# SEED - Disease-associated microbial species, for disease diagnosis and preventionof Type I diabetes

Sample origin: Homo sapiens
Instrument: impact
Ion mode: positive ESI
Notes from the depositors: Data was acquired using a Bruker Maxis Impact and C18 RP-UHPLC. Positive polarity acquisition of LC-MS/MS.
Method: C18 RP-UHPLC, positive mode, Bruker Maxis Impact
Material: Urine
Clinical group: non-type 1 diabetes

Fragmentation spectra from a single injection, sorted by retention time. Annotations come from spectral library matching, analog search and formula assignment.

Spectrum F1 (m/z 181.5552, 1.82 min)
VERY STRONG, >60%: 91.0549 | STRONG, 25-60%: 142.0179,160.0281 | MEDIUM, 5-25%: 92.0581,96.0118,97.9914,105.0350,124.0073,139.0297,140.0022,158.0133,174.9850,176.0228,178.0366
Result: Not annotated.

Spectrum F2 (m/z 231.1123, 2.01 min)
VERY STRONG, >60%: 158.0969 [C11H12N+ loss of C2H3NO2] | STRONG, 25-60%: 143.0728 [C10H9N+•],168.0810 [C12H10N+ loss of CH5NO2] | MEDIUM, 5-25%: 91.0518,130.0656 [C9H8N+ indolylmethyl (quinolinium)],144.0797,154.0653 [C11H8N+ loss of C2H7NO2],156.0841,157.0885 [C11H11N+•],159.0974,160.0288 | WEAK, <5%: 169.0846,188.0759,221.0410
Result: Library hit: Tetrahydroharman-3-carboxylic acid; C13H14N2O2; [M+H]+; CC1NC(C(=O)O)Cc2c1[nH]c1ccccc21.

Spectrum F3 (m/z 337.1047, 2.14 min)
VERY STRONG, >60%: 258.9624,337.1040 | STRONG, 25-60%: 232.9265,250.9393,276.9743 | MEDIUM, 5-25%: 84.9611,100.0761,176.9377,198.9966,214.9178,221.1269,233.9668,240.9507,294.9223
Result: No confident match or formula.

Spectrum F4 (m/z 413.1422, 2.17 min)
VERY STRONG, >60%: 136.0619 [C5H6N5+ protonated adenine],162.0407 | STRONG, 25-60%: 281.0988 | MEDIUM, 5-25%: 137.0641,264.0542 | WEAK, <5%: 120.0654 [C4H10NO3+],163.0434,282.0993,352.8721,370.8831
Result: Level 2: N6-Threonylcarbamoyladenosine | C15H20N6O8 | [M+H]+ | CC(O)C(NC(=O)Nc1ncnc2c1ncn2C1OC(CO)C(O)C1O)C(=O)O

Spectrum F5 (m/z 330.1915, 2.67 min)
VERY STRONG, >60%: 123.0804 [C8H11O+],149.0604 [C9H9O2+],151.0753 [C9H11O2+] | STRONG, 25-60%: 85.0291 [C4H5O2+],95.0863 [C7H11+],154.0855 [C8H12NO2+],247.0485,253.1090,330.1927 [precursor] | MEDIUM, 5-25%: 105.0350,123.1176 [C9H15+],144.1024 [C7H14NO2+],185.0478,229.0381
Result: [M+H]+ of CAR 9:2;O2, C16H27NO6 (rule-based lipid annotation).

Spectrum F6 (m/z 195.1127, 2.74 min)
VERY STRONG, >60%: 149.1075 [C9H13N2+ loss of CH2O2] | MEDIUM, 5-25%: 107.0576,121.0289 [C7H5O2+ loss of C3H10N2],121.0756 [C7H9N2+ loss of C3H6O2],122.0834 [C7H10N2+•],123.0921 [C7H11N2+ loss of C3H4O2],135.0923 [C8H11N2+ loss of C2H4O2],136.0967,150.1109,174.9818,177.1022 [C10H13N2O+ loss of H2O] | WEAK, <5%: 108.0673,139.0885,195.1132 [precursor]
Result: Ion C10H15N2O2+, likely [M+H]+ of C10H14N2O2; structure open. (p = 0.96).
Possible structures for C10H14N2O2 [M+H]+ (probability): 4-(5,6-dimethylpyrazin-2-yl)butanoic acid, Cc1ncc(CCCC(=O)O)nc1C 10%; Cc1cnc(C)c(CCCC(=O)O)n1 (in silico) 7%; Cc1cnc(CCCC(=O)O)c(C)n1 (in silico) 4%; something else 79%

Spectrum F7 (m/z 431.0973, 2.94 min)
VERY STRONG, >60%: 255.0647 [C15H11O4+] | MEDIUM, 5-25%: 89.0598 [C4H9O2+],123.0447 [C7H7O2+],133.0864,163.0398 [C9H7O3+],256.0692,257.0803 [C15H13O4+] | WEAK, <5%: 107.0493,137.0235,177.1094,249.0655,253.1744,258.0842,415.2522
Result: Ion C21H19O10+, likely [M+H]+ of C21H18O10; structure open. Class: Isoflavonoids. (p = 0.90).
Possible structures for C21H18O10 [M+H]+ (probability): daidzein-7-o-glucuronide, O=C(O)C1OC(Oc2ccc3c(=O)c(-c4ccc(O)cc4)coc3c2)C(O)C(O)C1O 45%; Daidzein 4'-O-glucuronide, O=C(O)C1OC(Oc2ccc(-c3coc4cc(O)ccc4c3=O)cc2)C(O)C(O)C1O 5%; something else 50%

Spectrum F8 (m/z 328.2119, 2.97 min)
VERY STRONG, >60%: 85.0293 [C4H5O2+] | STRONG, 25-60%: 107.0856 [C8H11+],144.1016 [C7H14NO2+],328.2140 [precursor] | MEDIUM, 5-25%: 79.0555,93.0703 [C7H9+],121.1026,125.0959 [C8H13O+],131.0853 [C10H11+],149.0621,149.0954 [C10H13O+],153.0905 [C9H13O2+],171.1012 [C9H15O3+],255.0922
Result: [M+H]+ of CAR 10:2;O, C17H29NO5 (rule-based lipid annotation). Only the carbons, unsaturation and extra oxygens of the chain are known.

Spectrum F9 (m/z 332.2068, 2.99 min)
VERY STRONG, >60%: 85.0292 [C4H5O2+],125.0967 [C8H13O+],149.0605 [C9H9O2+],153.0917 [C9H13O2+],171.1014 [C9H15O3+],332.2078 [precursor] | STRONG, 25-60%: 144.1021 [C7H14NO2+],189.1118 [C9H17O4+],231.0521,249.0638 | MEDIUM, 5-25%: 97.1022 [C7H13+],107.0870,213.0434,273.1337 [C13H21O6+ loss of C3H9N]
Result: acylcarnitine; CAR 9:1;O2; C16H29NO6; [M+H]+.

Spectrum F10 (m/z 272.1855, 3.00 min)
VERY STRONG, >60%: 85.0294 [C4H5O2+] | STRONG, 25-60%: 231.0534,272.1855 [precursor] | MEDIUM, 5-25%: 83.0873,144.1025 [C7H14NO2+],158.9281,159.0295,195.0309,205.0760,213.0449,213.1116 [C11H17O4+ loss of C3H9N],234.9526,247.0258,249.0634
Result: Level 3: CAR 7:1 | C14H25NO4 | [M+H]+.

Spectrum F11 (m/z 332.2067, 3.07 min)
VERY STRONG, >60%: 85.0293 [C4H5O2+],149.0591 [C9H9O2+] | STRONG, 25-60%: 105.0338 [C7H5O+],125.0965 [C8H13O+],189.1106,332.2105 [precursor] | MEDIUM, 5-25%: 109.1019 [C8H13+],144.1011 [C7H14NO2+],147.0439 [C9H7O2+],153.0894,171.0997,250.9397,255.1236 [C13H19O5+ loss of C3H11NO],330.2266
Result: Lipid: CAR 9:1;O2 (C16H29NO6, [M+H]+).

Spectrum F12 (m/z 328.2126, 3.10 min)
VERY STRONG, >60%: 85.0291 [C4H5O2+],158.0961 [C11H12N+],328.2125 [precursor] | STRONG, 25-60%: 107.0850 [C8H11+],109.1016 [C8H13+],121.1005 [C9H13+],125.0712,144.1025 [C7H14NO2+],149.0977,168.0798,171.0760,185.1085 | MEDIUM, 5-25%: 151.1111 [C10H15O+],167.1086
Result: [M+H]+ of CAR 10:2;O, C17H29NO5 (rule-based lipid annotation). Only the carbons, unsaturation and extra oxygens of the chain are known.
